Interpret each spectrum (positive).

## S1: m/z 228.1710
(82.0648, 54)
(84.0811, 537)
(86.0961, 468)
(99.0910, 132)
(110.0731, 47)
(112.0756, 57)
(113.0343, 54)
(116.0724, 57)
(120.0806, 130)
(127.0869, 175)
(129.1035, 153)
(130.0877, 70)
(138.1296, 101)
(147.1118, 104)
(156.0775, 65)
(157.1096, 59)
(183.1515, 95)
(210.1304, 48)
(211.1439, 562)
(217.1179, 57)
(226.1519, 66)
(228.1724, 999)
Likely formula C11H21N3O2 ([M+H]+, ion C11H22N3O2+). Retention 0.6 min.
Assigned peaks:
- 82.0648: C5H8N+
- 84.0811: C5H10N+
- 86.0961: C5H12N+
- 99.0910: C5H11N2+
- 112.0756: C6H10NO+
- 113.0343: C4H5N2O2+
- 120.0806: C8H10N+
- 127.0869: C6H11N2O+
- 156.0775: C6H10N3O2+ (loss of C5H12)
- 211.1439: C11H19N2O2+ (loss of NH3)
- 228.1724: C11H22N3O2+ (precursor)
Structure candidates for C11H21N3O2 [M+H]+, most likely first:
- CC(C)CC1NC(=O)C(CCCN)NC1=O (in silico): 6%
- 3-(4-aminobutyl)-6-propan-2-ylpiperazine-2,5-dione, CC(C)C1NC(=O)C(CCCCN)NC1=O (in silico): 4%
- other: 90%

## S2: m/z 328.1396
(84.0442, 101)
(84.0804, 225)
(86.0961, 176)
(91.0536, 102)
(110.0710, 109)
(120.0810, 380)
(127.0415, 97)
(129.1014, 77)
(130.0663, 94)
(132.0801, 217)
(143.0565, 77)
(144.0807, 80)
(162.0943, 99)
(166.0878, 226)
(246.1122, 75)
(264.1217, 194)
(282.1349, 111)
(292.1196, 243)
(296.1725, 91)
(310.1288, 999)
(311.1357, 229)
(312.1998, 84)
Likely formula C15H21NO7 ([M+H]+, ion C15H22NO7+). Retention 0.7 min.
Assigned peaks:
- 84.0442: C4H6NO+
- 84.0804: C5H10N+
- 86.0961: C5H12N+
- 91.0536: C7H7+
- 120.0810: C8H10N+
- 130.0663: C9H8N+
- 132.0801: C9H10N+
- 144.0807: C10H10N+
- 246.1122: C14H16NO3+ (loss of CH6O4)
- 282.1349: C14H20NO5+ (loss of CH2O2)
- 292.1196: C15H18NO5+ (loss of 2 H2O)
- 310.1288: C15H20NO6+ (loss of H2O)
- 311.1357: C15H21NO6+•
Structure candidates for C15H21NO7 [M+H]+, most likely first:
- O=CC(NC(Cc1ccccc1)C(=O)O)C(O)C(O)C(O)CO: 18%
- other: 82%

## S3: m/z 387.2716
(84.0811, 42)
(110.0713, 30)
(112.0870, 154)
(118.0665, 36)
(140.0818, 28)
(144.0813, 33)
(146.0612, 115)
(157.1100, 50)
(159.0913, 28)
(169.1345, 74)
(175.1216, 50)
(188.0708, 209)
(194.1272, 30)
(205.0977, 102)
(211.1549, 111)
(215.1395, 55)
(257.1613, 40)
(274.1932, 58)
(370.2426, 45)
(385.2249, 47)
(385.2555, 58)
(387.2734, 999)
Likely formula C17H34N6O4 ([M+H]+, ion C17H35N6O4+). Class: Polypeptides. Retention 1.3 min.
Assigned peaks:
- 84.0811: C5H10N+
- 110.0713: C5H8N3+
- 112.0870: C5H10N3+
- 140.0818: C6H10N3O+
- 144.0813: C10H10N+
- 146.0612: C9H8NO+
- 159.0913: C10H11N2+
- 169.1345: C9H17N2O+
- 188.0708: C11H10NO2+
- 205.0977: C11H13N2O2+
- 211.1549: C10H19N4O+
- 215.1395: C10H19N2O3+
- 257.1613: C11H21N4O3+
- 274.1932: C16H24N3O+
- 387.2734: C17H35N6O4+ (precursor)

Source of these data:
Source: Eggerthella lenta
Mass spectrometer: maXis
Preparation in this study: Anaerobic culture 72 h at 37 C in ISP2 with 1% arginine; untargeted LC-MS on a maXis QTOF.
Time: 72 h
Setting: anaerobic, 37 C
Medium: ISP2 with 1% arginine
Method: maXis
Strain: 11C
Project: UCSF E lenta cultures of 30 isolates
Keywords: culture
